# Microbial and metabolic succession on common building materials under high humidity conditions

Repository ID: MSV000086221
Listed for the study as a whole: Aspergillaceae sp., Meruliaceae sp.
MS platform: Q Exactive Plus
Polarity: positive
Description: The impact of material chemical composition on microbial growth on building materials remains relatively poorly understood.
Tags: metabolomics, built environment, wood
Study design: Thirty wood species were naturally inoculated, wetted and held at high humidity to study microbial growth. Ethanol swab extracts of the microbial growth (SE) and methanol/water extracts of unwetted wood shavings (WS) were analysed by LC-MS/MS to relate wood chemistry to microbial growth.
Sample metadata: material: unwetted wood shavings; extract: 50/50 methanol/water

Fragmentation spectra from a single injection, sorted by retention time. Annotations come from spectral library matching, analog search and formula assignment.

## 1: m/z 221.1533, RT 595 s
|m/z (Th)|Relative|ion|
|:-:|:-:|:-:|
|67.0543|21|C5H7+|
|85.0646|31|C5H9O+|
|87.0440|100|C4H7O2+|
|119.0854|14|C9H11+|
|133.1008|22|C10H13+|
|147.0804|12|C10H11O+|
|149.0961|36|C10H13O+|
|161.1324|17|C12H17+|
|165.0911|24|C10H13O2+|
|221.1537|19|C14H21O2+ precursor|
Interpretation: The ion is C14H21O2+. (p = 1.00)

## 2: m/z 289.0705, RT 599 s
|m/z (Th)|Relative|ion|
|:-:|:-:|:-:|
|123.0438|6|C7H7O2+|
|153.0180|70|C7H5O4+|
|163.0387|100|C9H7O3+|
|164.0422|7||
|179.0336|13|C9H7O4+|
|271.0592|9|C15H11O5+|
|289.0698|65|C15H13O6+ precursor|
Interpretation: C15H12O6, seen as [M+H]+. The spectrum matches Eriodictyol, O=C1CC(c2ccc(O)c(O)c2)Oc2cc(O)cc(O)c21 (MSI level 2). Alternative with the same formula: 3-(3,4-Dihydroxyphenyl)-1-(2,4,6-trihydroxyphenyl)prop-2-en-1-one (O=C(C=Cc1ccc(O)c(O)c1)c1c(O)cc(O)cc1O). (Phenylpropanoids and polyketides / Flavonoids)

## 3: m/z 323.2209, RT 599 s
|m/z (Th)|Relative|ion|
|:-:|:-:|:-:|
|107.0854|16|C8H11+|
|121.1011|18|C9H13+|
|133.1009|31|C10H13+|
|143.0698|15|C7H11O3+|
|145.1011|14|C11H13+|
|147.1163|17|C11H15+|
|159.1166|19|C12H15+|
|173.1323|18|C13H17+|
|187.1480|100|C14H19+|
|188.1531|15||
Interpretation: Likely formula C19H30O4 ([M+H]+, ion C19H31O4+). (p = 0.71)

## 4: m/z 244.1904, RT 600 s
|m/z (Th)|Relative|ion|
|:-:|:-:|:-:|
|81.0698|19|C6H9+|
|95.0855|13|C7H11+|
|163.1480|40|C12H19+|
|173.1320|14|C13H17+|
|180.1746|93|C12H22N+|
|181.1588|17|C12H21O+|
|198.1852|12|C12H24NO+|
|201.0542|13||
|208.1695|93|C13H22NO+|
|226.1801|100|C13H24NO2+|
Interpretation: Likely formula C13H25NO3 ([M+H]+, ion C13H26NO3+). Class: Fatty Acyls. (p = 0.96).
Structure candidates for C13H25NO3 [M+H]+, most likely first: 13-amino-13-oxotridecanoic acid, NC(=O)CCCCCCCCCCCC(=O)O (in silico) 21%; not listed 79%

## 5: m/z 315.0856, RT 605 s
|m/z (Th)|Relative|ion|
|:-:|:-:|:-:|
|149.0597|3|C9H9O2+|
|300.0622|68|C16H12O6+•|
|301.0653|7||
|315.0856|100|C17H15O6+ precursor|
Interpretation: Pectolinarigenin, COc1ccc(-c2cc(=O)c3c(O)c(OC)c(O)cc3o2)cc1 or a close isomer (C17H14O6, [M+H]+). Class: Flavonoids. (p = 0.93).
Structure candidates for C17H14O6 [M+H]+, most likely first: Pectolinarigenin, COc1ccc(-c2cc(=O)c3c(O)c(OC)c(O)cc3o2)cc1 47%; ladanein, COc1ccc(-c2cc(=O)c3c(O)c(O)c(OC)cc3o2)cc1 7%; not listed 46%

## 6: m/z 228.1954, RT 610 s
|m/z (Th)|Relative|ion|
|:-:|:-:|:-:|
|67.0542|31|C5H7+|
|81.0699|67|C6H9+|
|83.0852|30|C6H11+|
|95.0853|100|C7H11+|
|101.9644|42||
|109.1012|69|C8H13+|
|133.1009|38|C10H13+|
|145.9546|37||
|175.1481|77|C13H19+|
|186.2213|33||
Interpretation: Precursor ion composition C13H26NO2+; no structure assigned.

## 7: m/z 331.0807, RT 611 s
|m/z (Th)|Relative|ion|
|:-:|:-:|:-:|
|91.0541|32|C7H7+|
|98.9841|11||
|137.0595|10|C8H9O2+|
|149.0232|17|C8H5O3+|
|149.0598|11|C9H9O2+|
|271.0593|20|C15H11O5+|
|298.0464|5|C16H10O6+•|
|299.0550|18|C16H11O6+|
|316.0569|22|C16H12O7+•|
|331.0804|100|C17H15O7+ precursor|
Interpretation: The ion is C17H15O7+. (p = 0.96)

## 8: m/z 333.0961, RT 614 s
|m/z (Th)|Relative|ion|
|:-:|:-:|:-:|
|107.0490|11|C7H7O+|
|149.0592|20|C9H9O2+|
|151.0388|100|C8H7O3+|
|167.0700|36|C9H11O3+|
|179.0340|16|C9H7O4+|
|179.0702|13|C10H11O3+|
Interpretation: Likely formula C17H16O7 ([M+H]+, ion C17H17O7+). Class: Isoflavonoids. (p = 0.95)

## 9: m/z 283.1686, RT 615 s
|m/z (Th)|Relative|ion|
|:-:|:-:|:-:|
|107.0490|100|C7H7O+|
|133.0646|11|C9H9O+|
|189.1273|13|C13H17O+|
Interpretation: The ion is C19H23O2+. (p = 1.00).
Structure candidates for C19H24O3 [M+H-H2O]+, most likely first: Centrolobol, Oc1ccc(CCCCC(O)CCc2ccc(O)cc2)cc1 10%; not listed 90%

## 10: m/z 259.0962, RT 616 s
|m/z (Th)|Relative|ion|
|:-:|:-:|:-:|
|107.0489|100|C7H7O+|
|113.0595|14|C6H9O2+|
|153.0539|15|C8H9O3+|
Interpretation: The ion is C15H15O4+. (p = 1.00)

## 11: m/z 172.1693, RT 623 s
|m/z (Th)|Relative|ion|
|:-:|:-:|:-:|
|57.0699|3|C4H9+|
|74.0598|3|C3H8NO+|
|88.0756|11|C4H10NO+|
|102.0912|8|C5H12NO+|
|109.1009|4|C8H13+|
|116.1065|2|C6H14NO+|
|130.9665|7||
|131.0519|4||
|132.0033|6||
|172.1692|100|C10H22NO+ precursor|
Interpretation: Likely formula C10H21NO ([M+H]+, ion C10H22NO+). (p = 0.96).
Structure candidates for C10H21NO [M+H]+, most likely first: Decanamide, CCCCCCCCCC(N)=O 23%; not listed 77%

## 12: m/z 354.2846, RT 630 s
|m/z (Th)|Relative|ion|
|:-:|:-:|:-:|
|59.0493|30|C3H7O+|
|87.0439|14|C4H7O2+|
|103.0752|100|C5H11O2+|
Interpretation: Likely formula C17H36O6 ([M+NH4]+, ion C17H40NO6+). Class: Organooxygen compounds. (p = 0.95).
Structure candidates for C17H36O6 [M+NH4]+, most likely first: CCCCOCCOCCOCOCCOCCOCCCC 42%; not listed 58%

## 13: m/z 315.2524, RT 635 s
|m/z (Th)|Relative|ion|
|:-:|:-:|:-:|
|67.0543|61|C5H7+|
|81.0697|100|C6H9+|
|91.0541|64|C7H7+|
|95.0854|96|C7H11+|
|107.0490|36|C7H7O+|
|107.0855|26|C8H11+|
|109.1009|39|C8H13+|
|147.1167|27|C11H15+|
|149.0598|84||
|298.2565|27||
Interpretation: Likely formula C18H34O4 ([M+H]+, ion C18H35O4+). Class: Fatty Acyls. (p = 0.97)

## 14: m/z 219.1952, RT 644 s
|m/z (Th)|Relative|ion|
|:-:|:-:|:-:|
|55.0543|25|C4H7+|
|57.0701|37|C4H9+|
|83.0852|18|C6H11+|
|89.0596|100||
|119.0854|9||
|159.1167|26||
|161.1318|35||
|174.0909|8||
|175.1476|18||
|201.1643|24||
Interpretation: Likely formula C12H26O3 ([M+H]+, ion C12H27O3+). (p = 0.94)

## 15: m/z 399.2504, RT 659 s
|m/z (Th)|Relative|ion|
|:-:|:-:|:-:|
|55.0545|51|C4H7+|
|57.0701|85|C4H9+|
|59.0493|15|C3H7O+|
|83.0854|37|C6H11+|
|98.9841|52|H4O4P+|
|101.0960|21|C6H13O+|
|124.9996|15|C2H6O4P+|
|143.0103|41|C2H8O5P+|
|199.0728|100|C6H16O5P+|
|299.1613|6|C12H28O6P+|
Interpretation: [M+H]+ of Tri(butoxyethyl)phosphate (C18H39O7P); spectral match. CCCCOCCOP(=O)(OCCOCCCC)OCCOCCCC. Class: Organic acids and derivatives > Organic phosphoric acids and derivatives.

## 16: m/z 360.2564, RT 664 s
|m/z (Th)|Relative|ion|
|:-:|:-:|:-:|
|75.0260|79|C3H7S+|
|105.0335|44|C7H5O+|
|115.0571|10|C6H11S+|
|118.0321|24|C4H8NOS+|
|131.0524|14|C6H11OS+|
|163.0752|100|C10H11O2+|
|182.1904|12|C12H24N+|
|256.2090|50|C15H30NS+|
|286.2193|19|C16H32NOS+|
|304.2286|10|C16H34NO2S+|
Interpretation: Ion C19H38NO3S+; neutral C19H37NO3S, RDBE 2; structure open.

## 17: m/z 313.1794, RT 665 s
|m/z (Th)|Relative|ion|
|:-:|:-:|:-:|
|91.0541|95|C7H7+|
|107.0490|100|C7H7O+|
|108.0522|5||
|121.0645|10|C8H9O+|
|147.0800|7|C10H11O+|
|149.0232|48|C8H5O3+|
Interpretation: Ion formula probably C20H25O3+. (p = 0.85)

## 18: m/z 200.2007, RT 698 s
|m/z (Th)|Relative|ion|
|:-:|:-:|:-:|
|69.0697|15|C5H9+|
|74.0961|29|C4H12N+|
|81.0697|16|C6H9+|
|95.0854|14|C7H11+|
|109.1013|7|C8H13+|
|117.9592|48||
|137.9637|16||
|158.1536|61|C9H20NO+|
|159.1574|10||
|200.2004|100|C12H26NO+ precursor|
Interpretation: Likely formula C12H25NO ([M+H]+, ion C12H26NO+). Class: Fatty Acyls. (p = 0.97)

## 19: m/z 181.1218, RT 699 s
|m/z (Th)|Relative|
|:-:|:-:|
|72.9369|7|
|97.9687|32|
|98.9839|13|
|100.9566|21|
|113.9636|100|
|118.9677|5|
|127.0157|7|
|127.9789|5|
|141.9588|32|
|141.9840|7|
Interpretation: No confident match or formula.

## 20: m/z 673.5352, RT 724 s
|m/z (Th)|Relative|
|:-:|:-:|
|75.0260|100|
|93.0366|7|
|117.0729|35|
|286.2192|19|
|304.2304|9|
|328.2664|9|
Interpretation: Unassigned.

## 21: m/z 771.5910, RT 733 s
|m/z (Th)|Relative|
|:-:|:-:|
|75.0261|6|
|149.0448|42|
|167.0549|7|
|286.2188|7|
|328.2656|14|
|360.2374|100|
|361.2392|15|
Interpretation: No annotation.

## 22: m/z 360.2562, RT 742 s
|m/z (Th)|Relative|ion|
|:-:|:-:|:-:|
|75.0259|100|C3H7S+|
|77.0049|7|C2H5OS+|
|79.9092|6||
|93.0368|9|C3H9OS+|
|117.0729|9|C6H13S+|
|131.0523|8|C6H11OS+|
|163.0755|33|C10H11O2+|
|182.1907|10|C12H24N+|
|183.1743|13|C12H23O+|
|256.2105|8||
Interpretation: Ion formula probably C19H38NO3S+. This ion alone may not settle the call. (p = 0.61)

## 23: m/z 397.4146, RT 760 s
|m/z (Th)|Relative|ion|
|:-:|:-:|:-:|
|55.9770|6||
|186.2215|100|C12H28N+|
|202.0811|8||
|316.9450|10||
|397.4136|74|C25H53N2O+ precursor|
Interpretation: The ion is C25H53N2O+. Class: Organic carbonic acids and derivatives. (p = 0.97).
Structure candidates for C25H52N2O [M+H]+, most likely first: 1,3-didodecylurea, CCCCCCCCCCCCNC(=O)NCCCCCCCCCCCC 26%; not listed 74%

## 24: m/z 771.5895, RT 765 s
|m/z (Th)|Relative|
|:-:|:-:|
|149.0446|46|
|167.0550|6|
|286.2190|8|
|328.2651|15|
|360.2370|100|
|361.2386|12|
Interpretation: Not annotated.

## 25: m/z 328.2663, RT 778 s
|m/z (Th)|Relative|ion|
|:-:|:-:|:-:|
|75.0260|100|C3H7S+|
|89.0415|5|C4H9S+|
|93.0365|8|C3H9OS+|
|117.0728|15|C6H13S+|
|286.2190|14|C16H32NOS+|
|304.2289|7||
Interpretation: Formula only (level 4): C19H37NOS, [M+H]+.

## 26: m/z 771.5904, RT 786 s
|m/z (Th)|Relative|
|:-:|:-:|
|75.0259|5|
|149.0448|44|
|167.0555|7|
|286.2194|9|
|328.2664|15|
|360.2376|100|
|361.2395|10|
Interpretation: No annotation.

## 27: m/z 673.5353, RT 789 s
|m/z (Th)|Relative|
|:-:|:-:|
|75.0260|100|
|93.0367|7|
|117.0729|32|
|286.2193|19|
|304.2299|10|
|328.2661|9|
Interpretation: No confident match or formula.

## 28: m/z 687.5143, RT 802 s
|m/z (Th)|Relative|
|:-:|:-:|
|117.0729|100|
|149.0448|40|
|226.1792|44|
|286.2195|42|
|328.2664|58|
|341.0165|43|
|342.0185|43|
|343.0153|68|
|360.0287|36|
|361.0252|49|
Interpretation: No annotation.

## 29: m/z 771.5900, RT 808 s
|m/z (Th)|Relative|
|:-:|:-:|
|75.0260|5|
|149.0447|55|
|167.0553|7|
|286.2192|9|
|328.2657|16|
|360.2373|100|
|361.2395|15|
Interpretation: No annotation.

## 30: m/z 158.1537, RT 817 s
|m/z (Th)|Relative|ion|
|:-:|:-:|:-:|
|102.0910|34|C5H12NO+|
|112.8834|5||
|118.8778|5||
|158.1537|100|C9H20NO+ precursor|
Interpretation: Likely formula C9H19NO ([M+H]+, ion C9H20NO+). (p = 0.90)

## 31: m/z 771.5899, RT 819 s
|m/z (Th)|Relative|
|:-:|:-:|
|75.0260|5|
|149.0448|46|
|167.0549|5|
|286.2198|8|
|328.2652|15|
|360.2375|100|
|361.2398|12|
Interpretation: Unassigned.

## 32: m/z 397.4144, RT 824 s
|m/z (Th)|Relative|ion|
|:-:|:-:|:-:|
|57.0699|10|C4H9+|
|63.9907|4||
|156.8655|7||
|168.9171|6||
|186.2216|100|C12H28N+|
|297.2220|7||
|318.3781|7||
|397.4143|73|C25H53N2O+ precursor|
Interpretation: The ion is C25H53N2O+. (p = 0.96).
Structure candidates for C25H52N2O [M+H]+, most likely first: 1,3-didodecylurea, CCCCCCCCCCCCNC(=O)NCCCCCCCCCCCC 30%; not listed 70%

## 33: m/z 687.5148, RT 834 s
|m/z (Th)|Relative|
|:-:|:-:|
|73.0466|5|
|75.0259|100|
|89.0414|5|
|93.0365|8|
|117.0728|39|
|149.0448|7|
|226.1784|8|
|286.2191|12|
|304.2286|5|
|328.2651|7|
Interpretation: Unassigned.

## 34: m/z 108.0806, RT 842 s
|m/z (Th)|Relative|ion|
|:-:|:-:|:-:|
|57.9819|2||
|81.0334|4||
|92.9065|3||
|93.0571|16|C6H7N+•|
|108.0806|100|C7H10N+ precursor|
Interpretation: Likely formula C7H9N ([M+H]+, ion C7H10N+). (p = 0.93).
Structure candidates for C7H9N [M+H]+, most likely first: N-Methylaniline, CNc1ccccc1 26%; 2,4-Lutidine, Cc1ccnc(C)c1 12%; 3-ethylpyridine, CCc1cccnc1 5%; not listed 57%

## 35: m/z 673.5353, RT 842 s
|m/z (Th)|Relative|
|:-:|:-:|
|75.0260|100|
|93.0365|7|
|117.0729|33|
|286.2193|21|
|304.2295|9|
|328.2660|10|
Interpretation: Unknown.

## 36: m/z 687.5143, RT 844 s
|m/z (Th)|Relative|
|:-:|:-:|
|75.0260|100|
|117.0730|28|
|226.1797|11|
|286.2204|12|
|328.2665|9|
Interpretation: No confident match or formula.

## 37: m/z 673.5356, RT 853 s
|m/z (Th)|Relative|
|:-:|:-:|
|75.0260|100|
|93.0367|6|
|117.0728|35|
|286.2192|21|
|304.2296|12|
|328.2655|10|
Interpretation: Unassigned.

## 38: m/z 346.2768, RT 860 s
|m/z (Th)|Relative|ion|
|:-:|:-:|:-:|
|75.0259|100|C3H7S+|
|89.0416|5|C4H9S+|
|93.0365|9|C3H9OS+|
|117.0728|16|C6H13S+|
|230.2115|5|C13H28NO2+|
|242.2291|4||
|286.2191|54|C16H32NOS+|
|287.2216|7||
|304.2297|24|C16H34NO2S+|
Interpretation: Ion C19H40NO2S+; neutral C19H39NO2S, RDBE 1; structure open.
